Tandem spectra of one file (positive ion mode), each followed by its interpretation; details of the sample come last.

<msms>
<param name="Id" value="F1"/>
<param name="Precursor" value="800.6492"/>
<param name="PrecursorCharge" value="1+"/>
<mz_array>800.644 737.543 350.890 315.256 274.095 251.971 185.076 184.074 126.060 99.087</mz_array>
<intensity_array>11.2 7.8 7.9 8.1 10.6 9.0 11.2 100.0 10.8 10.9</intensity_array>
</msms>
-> [M+H]+ of PC O-38:2, C46H90NO7P (rule-based lipid annotation). Only the total of carbons and double bonds is known. Observed at 13.3 min.

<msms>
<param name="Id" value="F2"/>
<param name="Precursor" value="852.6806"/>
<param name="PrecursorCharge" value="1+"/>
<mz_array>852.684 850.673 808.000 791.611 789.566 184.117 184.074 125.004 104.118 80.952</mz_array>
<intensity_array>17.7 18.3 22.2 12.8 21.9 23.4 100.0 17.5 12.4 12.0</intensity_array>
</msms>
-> [M+H]+ of PC O-42:4, C50H94NO7P (rule-based lipid annotation). Observed at 8.6 min.
Annotated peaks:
852.684 = precursor
184.074 = C5H15NO4P+

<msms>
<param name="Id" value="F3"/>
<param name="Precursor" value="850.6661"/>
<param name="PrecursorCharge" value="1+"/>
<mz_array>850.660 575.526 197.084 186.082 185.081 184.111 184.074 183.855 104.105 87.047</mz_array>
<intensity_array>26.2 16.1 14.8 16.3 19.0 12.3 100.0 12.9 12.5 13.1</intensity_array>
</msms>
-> Level 3: PC O-42:5 | C50H92NO7P | [M+H]+. Observed at 8.7 min.
Annotated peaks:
850.660 = precursor
185.081 = C9H13O4+

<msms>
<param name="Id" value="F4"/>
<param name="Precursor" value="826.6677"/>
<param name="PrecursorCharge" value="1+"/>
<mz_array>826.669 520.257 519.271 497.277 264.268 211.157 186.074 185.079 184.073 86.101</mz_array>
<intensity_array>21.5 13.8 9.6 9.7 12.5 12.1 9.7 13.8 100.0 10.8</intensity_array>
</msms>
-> [M+H]+ of PC O-40:3, C48H92NO7P (rule-based lipid annotation). Only the total of carbons and double bonds is known. Observed at 8.3 min.
Annotated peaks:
826.669 = precursor
264.268 = C18H34N+
184.073 = C5H15NO4P+

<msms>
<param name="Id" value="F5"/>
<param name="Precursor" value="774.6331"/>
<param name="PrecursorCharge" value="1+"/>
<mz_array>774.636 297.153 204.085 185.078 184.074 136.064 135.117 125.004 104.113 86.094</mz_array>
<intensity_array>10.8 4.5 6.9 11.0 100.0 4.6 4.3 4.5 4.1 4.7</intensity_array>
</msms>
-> Lipid: PC O-36:1 (C44H88NO7P, [M+H]+). Only the total of carbons and double bonds is known. Observed at 7.8 min.
Annotated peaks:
774.636 = precursor
135.117 = C10H15+

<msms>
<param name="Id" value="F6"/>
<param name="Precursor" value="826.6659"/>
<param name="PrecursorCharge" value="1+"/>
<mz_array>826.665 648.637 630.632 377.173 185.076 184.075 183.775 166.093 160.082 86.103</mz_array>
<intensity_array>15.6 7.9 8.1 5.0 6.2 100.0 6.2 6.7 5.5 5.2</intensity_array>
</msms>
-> Lipid: PC O-40:3 (C48H92NO7P, [M+H]+). Observed at 9.9 min.

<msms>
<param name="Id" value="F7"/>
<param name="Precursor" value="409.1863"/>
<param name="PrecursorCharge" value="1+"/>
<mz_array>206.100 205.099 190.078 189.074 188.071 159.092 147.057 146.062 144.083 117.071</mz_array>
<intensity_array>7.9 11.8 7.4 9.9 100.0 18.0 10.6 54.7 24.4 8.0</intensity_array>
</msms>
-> Composition C22H25N4O4+; not identified further. Likely class: Indoles and derivatives. Observed at 1.0 min.
Chance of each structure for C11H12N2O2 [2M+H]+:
Tryptophan, NC(Cc1c[nH]c2ccccc12)C(=O)O: 30%
other: 70%
Annotated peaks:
205.099 = C11H13N2O2+
188.071 = C11H10NO2+
159.092 = C10H11N2+
117.071 = C9H9+

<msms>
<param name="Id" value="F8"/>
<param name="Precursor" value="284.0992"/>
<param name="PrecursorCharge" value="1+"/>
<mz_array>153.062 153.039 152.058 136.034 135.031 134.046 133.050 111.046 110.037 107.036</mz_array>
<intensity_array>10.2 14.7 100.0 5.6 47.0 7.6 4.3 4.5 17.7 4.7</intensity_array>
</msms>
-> Ion C10H14N5O5+, likely [M+H]+ of C10H13N5O5; structure open. Likely class: Purine nucleosides. Observed at 0.6 min.
Chance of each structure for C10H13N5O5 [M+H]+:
Guanosine, Nc1nc2c(ncn2C2OC(CO)C(O)C2O)c(=O)[nH]1: 42%
other: 58%
Annotated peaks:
153.039 = C5H5N4O2+
135.031 = C5H3N4O+
134.046 = C5H4N5+
107.036 = C4H3N4+

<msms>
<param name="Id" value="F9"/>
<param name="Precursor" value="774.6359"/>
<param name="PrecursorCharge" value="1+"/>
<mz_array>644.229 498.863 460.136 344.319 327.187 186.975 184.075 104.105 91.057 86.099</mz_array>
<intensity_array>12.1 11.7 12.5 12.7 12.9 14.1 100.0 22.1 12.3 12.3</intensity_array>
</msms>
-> Lipid: PC O-36:1 (C44H88NO7P, [M+H]+). Sum composition; the individual chains are not resolved. Observed at 6.8 min.
Annotated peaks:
344.319 = C20H42NO3+

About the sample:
Species named by the depositors: Homo sapiens
Mass spectrometer: maXis
Preparation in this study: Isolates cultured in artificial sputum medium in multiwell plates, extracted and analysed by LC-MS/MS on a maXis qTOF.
Material: culture
Medium: artificial sputum medium
Data set: CF Strains ASM Media
